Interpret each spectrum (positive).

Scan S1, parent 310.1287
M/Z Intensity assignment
105.0702 0.048 C8H9+
119.0858 0.049 C9H11+
120.0813 0.157 C8H10N+
121.0845 0.172
124.0759 0.051 C7H10NO+
133.1012 0.047 C10H13+
138.0915 1.000 C8H12NO+
139.0393 0.073 C7H7O3+
147.1167 0.066 C11H15+
155.0340 0.118 C7H7O4+
161.0961 0.054 C11H13O+
173.0961 0.052
175.1118 0.074 C12H15O+
180.1017 0.080 C10H14NO2+
181.1054 0.119
190.0841 0.049
204.1010 0.090
218.0816 0.047 C12H12NO3+ (C3H8O3 lost)
218.1167 0.093
229.1219 0.051
232.0968 0.106 C13H14NO3+ (C2H6O3 lost)
246.1124 0.240 C14H16NO3+ (CH2O2 + H2O lost)
248.1272 0.057
250.1063 0.117
250.1794 0.073
264.1227 0.177
274.1094 0.099
275.1285 0.095
278.1025 0.115 C14H16NO5+ (CH4O lost)
292.0836 0.081
292.1186 0.482 C15H18NO5+ (H2O lost)
292.1546 0.121
292.1906 0.056
293.1021 0.074 C15H17O6+ (NH3 lost)
293.1454 0.134
310.1288 0.622 C15H20NO6+ precursor
-> Ion formula C15H20NO6+; adduct and structure open. Elutes at 247 s.

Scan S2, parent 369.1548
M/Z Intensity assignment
109.0652 0.426 C7H9O+
119.0858 0.408 C9H11+
157.1015 0.414 C12H13+
159.0810 0.403 C11H11O+
159.1171 0.484 C12H15+
171.1171 0.517 C13H15+
173.0961 0.509
175.1118 0.407 C12H15O+
177.0912 0.456 C11H13O2+
185.0962 0.488 C13H13O+
187.1120 0.461 C13H15O+
189.0913 0.628 C12H13O2+
199.1120 0.547 C14H15O+
203.1069 0.758 C13H15O2+
213.0917 0.464
213.1276 0.431 C15H17O+
217.0863 0.485 C13H13O3+
217.1221 0.502 C14H17O2+
227.1069 0.595 C15H15O2+
231.1018 0.726 C14H15O3+
231.1380 0.505 C15H19O2+
241.1226 0.470 C16H17O2+
245.1176 0.857 C15H17O3+
255.1028 0.407 C16H15O3+
259.0975 0.500 C15H15O4+
259.1328 0.671 C16H19O3+
273.1131 0.824 C16H17O4+ (C2H8O4 lost)
287.1287 0.767 C17H19O4+ (CH6O4 lost)
291.1242 0.791 C16H19O5+ (C2H6O3 lost)
305.1393 0.996 C17H21O5+ (CH2O2 + H2O lost)
323.1501 0.456 C17H23O6+ (CH2O2 lost)
333.1343 0.918 C18H21O6+ (2 H2O lost)
334.1358 0.665
351.1438 1.000 C18H23O7+ (H2O lost)
352.1420 0.614
369.1523 0.445 C18H25O8+ precursor
-> Likely formula C18H24O8 ([M+H]+, ion C18H25O8+). Elutes at 304 s.

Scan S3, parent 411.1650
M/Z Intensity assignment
109.0652 0.468 C7H9O+
143.0860 0.434 C11H11+
157.1014 0.503 C12H13+
159.0803 0.488 C11H11O+
173.0964 0.494
187.1117 0.479 C13H15O+
189.0918 0.500 C12H13O2+
199.1116 0.583 C14H15O+
201.0912 0.479 C13H13O2+
213.0916 0.512 C14H13O2+
215.1074 0.588 C14H15O2+
227.1073 0.715 C15H15O2+
229.1224 0.531 C15H17O2+
231.1013 0.446 C14H15O3+
241.1230 0.852 C16H17O2+
245.1169 0.460
255.1010 0.548
269.1174 0.569 C17H17O3+
273.1129 0.592 C16H17O4+
283.1333 0.563 C18H19O3+
287.1282 0.792 C17H19O4+
297.1125 0.545 C18H17O4+
301.1439 0.671 C18H21O4+
311.1285 0.480 C19H19O4+
315.1235 0.768 C18H19O5+ (C2H8O4 lost)
329.1389 0.885 C19H21O5+ (CH6O4 lost)
330.1413 0.466
333.1351 0.693 C18H21O6+ (C2H6O3 lost)
347.1496 0.950 C19H23O6+ (CH2O2 + H2O lost)
348.1506 0.463
365.1648 0.466
375.1430 0.829
376.1430 0.846
393.1563 1.000 C20H25O8+ (H2O lost)
394.1528 0.794
411.1678 0.833 C20H27O9+ precursor
-> Likely formula C20H26O9 ([M+H]+, ion C20H27O9+). Elutes at 303 s.

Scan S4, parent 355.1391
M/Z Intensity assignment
119.0858 0.348 C9H11+
133.1016 0.338 C10H13+
145.1011 0.348 C11H13+
157.1013 0.352 C12H13+
159.1167 0.353 C12H15+
161.0964 0.369 C11H13O+
173.0961 0.406
175.0754 0.353 C11H11O2+
175.1114 0.346 C12H15O+
185.0964 0.396 C13H13O+
187.1124 0.405 C13H15O+
189.0909 0.489 C12H13O2+
199.1113 0.338
203.1071 0.565 C13H15O2+
213.0915 0.378 C14H13O2+
217.0859 0.496 C13H13O3+
217.1220 0.551 C14H17O2+
227.1069 0.492 C15H15O2+
229.1221 0.355 C15H17O2+
231.1015 0.808 C14H15O3+
245.1172 0.745 C15H17O3+
249.1105 0.495
259.0958 0.561
263.1271 0.373
273.1123 0.743 C16H17O4+ (CH6O4 lost)
277.1083 0.579 C15H17O5+ (C2H6O3 lost)
291.1232 1.000 C16H19O5+ (CH2O2 + H2O lost)
301.1072 0.413 C17H17O5+ (3 H2O lost)
309.1348 0.457 C16H21O6+ (CH2O2 lost)
319.1184 0.852 C17H19O6+ (2 H2O lost)
320.1154 0.558
323.1218 0.358
337.1307 0.890
338.1265 0.529
338.1641 0.328
355.1422 0.435 C17H23O8+ precursor
-> Likely formula C17H22O8 ([M+H]+, ion C17H23O8+). Elutes at 260 s.

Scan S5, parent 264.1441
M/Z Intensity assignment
82.0657 0.088 C5H8N+
83.0498 0.507 C5H7O+
84.0450 0.153 C4H6NO+
85.0290 0.608 C4H5O2+
86.0608 0.249 C4H8NO+
87.0448 0.097 C4H7O2+
96.0450 0.103 C5H6NO+
98.0607 0.093 C5H8NO+
99.0447 0.075 C5H7O2+
104.0711 1.000 C4H10NO2+
110.0604 0.147 C6H8NO+
111.0445 0.882 C6H7O2+
112.0762 0.092 C6H10NO+
126.0554 0.202 C6H8NO2+
128.0710 0.494 C6H10NO2+
129.0549 0.590 C6H9O3+
130.0863 0.178 C6H12NO2+
138.0547 0.078 C7H8NO2+
139.0392 0.164 C7H7O3+
146.0814 0.126 C6H12NO3+
152.0706 0.081 C8H10NO2+
169.0497 0.079 C8H9O4+ (C3H13NO2 lost)
179.0700 0.100 C10H11O3+ (CH11NO3 lost)
182.0817 0.082 C9H12NO3+ (C2H10O3 lost)
183.0664 0.086 C9H11O4+ (C2H11NO2 lost)
196.0970 0.319 C10H14NO3+ (CH8O3 lost)
197.0811 0.129 C10H13O4+ (CH9NO2 lost)
202.0858 0.083
204.1026 0.158
214.1079 0.346 C10H16NO4+ (CH6O2 lost)
218.1184 0.158
220.1339 0.096
232.1180 0.978 C10H18NO5+ (CH4O lost)
246.0764 0.081
246.1123 0.265
246.1517 0.070
-> Likely formula C11H21NO6 ([M+H]+, ion C11H22NO6+). Likely class: Organooxygen compounds. Elutes at 65 s.

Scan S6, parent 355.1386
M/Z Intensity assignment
99.0082 0.500 C4H3O3+
111.0443 0.216 C6H7O2+
127.0393 0.658 C6H7O3+
131.0341 0.499 C5H7O4+
163.0603 0.267 C6H11O5+
175.1120 0.201 C12H15O+
179.0339 0.250 C9H7O4+
185.0961 0.255 C13H13O+
189.0911 0.226 C12H13O2+
201.0913 0.210 C13H13O2+
203.1070 0.255 C13H15O2+
215.1070 0.224 C14H15O2+
217.0867 0.208 C13H13O3+
229.0876 0.248
229.1228 0.261 C15H17O2+
231.1019 0.307 C14H15O3+
239.0543 0.297
247.0964 0.391 C14H15O4+
257.0806 0.213
257.1181 0.360 C16H17O3+ (CH6O5 lost)
275.0922 0.460 C15H15O5+ (C2H8O3 lost)
275.1282 0.451 C16H19O4+ (CH4O4 lost)
278.1033 0.310
292.1201 0.432
293.1028 0.532 C15H17O6+ (C2H6O2 lost)
293.1407 0.240
303.0867 0.373 C16H15O6+ (CH8O2 lost)
303.1236 0.477
310.1297 0.358
320.1145 0.530
321.0975 1.000 C16H17O7+ (CH6O lost)
321.1341 0.863
338.1245 0.706
338.1594 0.201
339.1090 0.862 C16H19O8+ (CH4 lost)
339.1474 0.651
-> Ion formula C17H23O8+; adduct and structure open. Elutes at 205 s.

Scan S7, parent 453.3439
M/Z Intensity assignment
83.0498 0.010
83.0863 0.030 C6H11+
100.0762 0.012
100.1126 0.372 C6H14N+
110.0605 0.013
111.0446 0.031 C6H7O2+
127.0867 0.020 C6H11N2O+
128.0709 0.049 C6H10NO2+
139.0865 0.043 C7H11N2O+
140.0707 0.018 C7H10NO2+
182.1542 0.110 C11H20NO+
192.1381 0.012
209.1651 0.356 C12H21N2O+
210.1491 0.300 C12H20NO2+
226.1916 0.115 C12H24N3O+
227.1062 0.011
227.1755 0.020 C12H23N2O2+
228.1594 0.028 C12H22NO3+
241.1222 0.011
308.2697 0.010
311.1273 0.013
325.1440 0.013
326.2803 0.061 C18H36N3O2+
335.2442 0.016 C18H31N4O2+
336.2283 0.108 C18H30N3O3+
357.1337 0.015
371.1516 0.013
389.1637 0.017
403.1471 0.011
417.1570 0.018
417.3219 0.019
418.1553 0.013
435.1745 0.019
435.3333 0.355 C24H43N4O3+ (H2O lost)
436.1707 0.012
453.3438 1.000 C24H45N4O4+ precursor
-> Ion formula C24H45N4O4+; adduct and structure open. Likely class: Lactams. Elutes at 282 s.

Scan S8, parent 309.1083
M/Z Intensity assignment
105.0704 0.057 C8H9+
110.0604 0.063 C6H8NO+
124.0760 0.104 C7H10NO+
131.0857 0.072 C10H11+
143.0858 0.067 C11H11+
159.1172 0.059 C12H15+
161.0962 0.064 C11H13O+
171.0811 0.057 C12H11O+
175.0755 0.062 C11H11O2+
175.1120 0.073 C12H15O+
176.1069 0.069 C11H14NO+
177.0908 0.060 C11H13O2+
202.0865 0.064 C12H12NO2+
203.1063 0.067 C13H15O2+
217.0856 0.058 C13H13O3+ (CH4N2O3 lost)
220.0968 0.096 C12H14NO3+ (C2H3NO3 lost)
245.1182 0.076
246.0768 0.101 C13H12NO4+ (CH5NO2 lost)
246.1136 0.068
247.1075 0.094 C13H15N2O3+ (CH2O3 lost)
247.1448 0.081
248.0917 0.061 C13H14NO4+ (CH3NO2 lost)
263.1055 0.156
263.1376 0.091
264.1246 0.098
265.1190 0.082 C13H17N2O4+ (CO2 lost)
273.0848 0.095
273.1199 0.078
274.0705 0.059
277.0810 0.066
291.0976 1.000 C14H15N2O5+ (H2O lost)
291.1329 0.415
291.1661 0.059
292.0812 0.102
292.1202 0.141
309.1085 0.986 C14H17N2O6+ precursor
-> Ion formula C14H17N2O6+; adduct and structure open. Elutes at 107 s.

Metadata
Source given for the study: environmental samples
Mass spectrometer: Q Exactive
Preparation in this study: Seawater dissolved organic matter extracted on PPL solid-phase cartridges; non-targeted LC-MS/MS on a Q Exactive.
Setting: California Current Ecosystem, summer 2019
Extract: PPL solid-phase extraction
Material: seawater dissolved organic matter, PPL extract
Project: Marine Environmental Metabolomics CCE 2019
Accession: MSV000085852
